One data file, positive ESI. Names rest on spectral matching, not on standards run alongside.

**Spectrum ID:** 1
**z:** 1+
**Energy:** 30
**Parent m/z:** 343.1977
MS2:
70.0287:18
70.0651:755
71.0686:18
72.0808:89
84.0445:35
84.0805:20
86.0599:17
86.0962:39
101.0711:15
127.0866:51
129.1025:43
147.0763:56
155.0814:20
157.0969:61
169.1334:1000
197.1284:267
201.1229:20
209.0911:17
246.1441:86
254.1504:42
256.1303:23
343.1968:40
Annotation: Likely formula C15H26N4O5 ([M+H]+, ion C15H27N4O5+). Likely class: Polypeptides. Elutes at 103 s.
Peaks: 343.1968 precursor; 254.1504 C12H20N3O3+ (loss of C3H7NO2); 246.1441 C10H20N3O4+ (loss of C5H7NO); 197.1284 C10H17N2O2+ (loss of C5H10N2O3); 169.1334 C9H17N2O+ (loss of C6H10N2O4); 157.0969 C7H13N2O2+ (loss of C8H14N2O3); 147.0763 C5H11N2O3+ (loss of C10H16N2O2); 129.1025 C6H13N2O+; 127.0866 C6H11N2O+; 72.0808 C4H10N+; 70.0651 C4H8N+
Candidates for C15H26N4O5 [M+H]+, with the chance of each: CC(NC(=O)CNC(=O)C(NC(=O)C1CCCN1)C(C)C)C(=O)O (in silico): 0.19; none of these: 0.81

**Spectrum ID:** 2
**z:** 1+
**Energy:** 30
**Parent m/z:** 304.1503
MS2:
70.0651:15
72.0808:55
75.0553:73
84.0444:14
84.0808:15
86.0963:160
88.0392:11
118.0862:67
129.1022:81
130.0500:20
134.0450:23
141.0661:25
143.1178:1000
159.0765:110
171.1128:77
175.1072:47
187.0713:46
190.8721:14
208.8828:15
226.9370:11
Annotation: Likely formula C12H21N3O6 ([M+H]+, ion C12H22N3O6+). Elutes at 98 s.
Peaks: 187.0713 C7H11N2O4+ (loss of C5H11NO2); 175.1072 C7H15N2O3+ (loss of C5H7NO3); 171.1128 C8H15N2O2+ (loss of C4H7NO4); 159.0765 C6H11N2O3+ (loss of C6H11NO3); 143.1178 C7H15N2O+ (loss of C5H7NO5); 129.1022 C6H13N2O+ (loss of C6H9NO5); 118.0862 C5H12NO2+ (loss of C7H10N2O4); 86.0963 C5H12N+; 75.0553 C2H7N2O+; 72.0808 C4H10N+
Candidates for C12H21N3O6 [M+H]+, with the chance of each: Gly-Ile-Asp, CCC(C)C(NC(=O)CN)C(=O)NC(CC(=O)O)C(=O)O: 0.09; Gly-Leu-Asp, CC(C)CC(NC(=O)CN)C(=O)NC(CC(=O)O)C(=O)O: 0.04; none of these: 0.87

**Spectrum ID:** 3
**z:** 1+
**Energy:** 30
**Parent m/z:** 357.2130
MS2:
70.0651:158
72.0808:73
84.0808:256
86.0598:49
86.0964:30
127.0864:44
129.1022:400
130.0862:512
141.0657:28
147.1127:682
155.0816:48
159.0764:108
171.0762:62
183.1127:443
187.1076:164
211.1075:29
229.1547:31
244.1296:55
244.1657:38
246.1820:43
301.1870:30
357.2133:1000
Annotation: Composition C16H29N4O5+; not identified further. Elutes at 81 s.
Peaks: 357.2133 precursor; 301.1870 C13H25N4O4+ (loss of C3H4O); 246.1820 C11H24N3O3+ (loss of C5H5NO2); 244.1657 C11H22N3O3+ (loss of C5H7NO2); 244.1296 C10H18N3O4+ (loss of C6H11NO); 229.1547 C11H21N2O3+ (loss of C5H8N2O2); 211.1075 C10H15N2O3+ (loss of C6H14N2O2); 187.1076 C8H15N2O3+ (loss of C8H14N2O2); 183.1127 C9H15N2O2+ (loss of C7H14N2O3); 171.0762 C7H11N2O3+ (loss of C9H18N2O2); 159.0764 C6H11N2O3+ (loss of C10H18N2O2); 155.0816 C7H11N2O2+; 147.1127 C6H15N2O2+; 141.0657 C6H9N2O2+; 130.0862 C6H12NO2+; 129.1022 C6H13N2O+; 127.0864 C6H11N2O+; 86.0964 C5H12N+; 86.0598 C4H8NO+; 84.0808 C5H10N+; 72.0808 C4H10N+; 70.0651 C4H8N+
Candidates for C16H28N4O5 [M+H]+, with the chance of each: PyroGlu-Val-Lys, CC(C)C(NC(=O)C1CCC(=O)N1)C(=O)NC(CCCCN)C(=O)O: 0.14; none of these: 0.86

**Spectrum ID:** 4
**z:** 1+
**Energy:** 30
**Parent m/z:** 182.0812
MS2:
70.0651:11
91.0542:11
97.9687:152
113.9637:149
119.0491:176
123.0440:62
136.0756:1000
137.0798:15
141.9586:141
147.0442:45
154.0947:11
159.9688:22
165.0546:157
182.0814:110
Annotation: Tyrosine, C9H11NO3, [M+H]+, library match (level 2). SMILES NC(Cc1ccc(O)cc1)C(=O)O Could also be o-Tyrosine (NC(Cc1ccccc1O)C(=O)O). Class: Organic acids and derivatives > Carboxylic acids and derivatives. Elutes at 99 s.
Peaks: 182.0814 precursor; 165.0546 C9H9O3+ (loss of NH3); 147.0442 C9H7O2+ (loss of H2O + NH3); 136.0756 C8H10NO+ (loss of CH2O2); 123.0440 C7H7O2+ (loss of C2H5NO); 119.0491 C8H7O+ (loss of CH5NO2); 91.0542 C7H7+ (loss of C2H5NO3)

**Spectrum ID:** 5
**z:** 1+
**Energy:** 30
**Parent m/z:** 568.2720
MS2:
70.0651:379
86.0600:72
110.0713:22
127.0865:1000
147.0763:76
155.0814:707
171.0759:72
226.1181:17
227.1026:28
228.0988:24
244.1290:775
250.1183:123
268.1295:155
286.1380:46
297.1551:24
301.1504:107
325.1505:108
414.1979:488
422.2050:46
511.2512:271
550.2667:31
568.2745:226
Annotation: Likely formula C24H37N7O9 ([M+H]+, ion C24H38N7O9+). Likely class: Polypeptides. Elutes at 76 s.
Peaks: 568.2745 precursor; 511.2512 C22H35N6O8+ (loss of C2H3NO); 414.1979 C17H28N5O7+ (loss of C7H10N2O2); 325.1505 C14H21N4O5+; 301.1504 C12H21N4O5+; 250.1183 C12H16N3O3+; 244.1290 C10H18N3O4+; 171.0759 C7H11N2O3+; 155.0814 C7H11N2O2+; 147.0763 C5H11N2O3+; 127.0865 C6H11N2O+; 86.0600 C4H8NO+; 70.0651 C4H8N+

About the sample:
Species: Lacticaseibacillus casei
Acquired on: Thermo Orbitrap Exploris 120
This injection: medium: MRS; dose: 1.5 mM; time: 2 hours; material: bacterial cells; genotype: evolved strain; treatment: hydrogen peroxide oxidative stress; method: positive ion mode, reversed phase
Dataset: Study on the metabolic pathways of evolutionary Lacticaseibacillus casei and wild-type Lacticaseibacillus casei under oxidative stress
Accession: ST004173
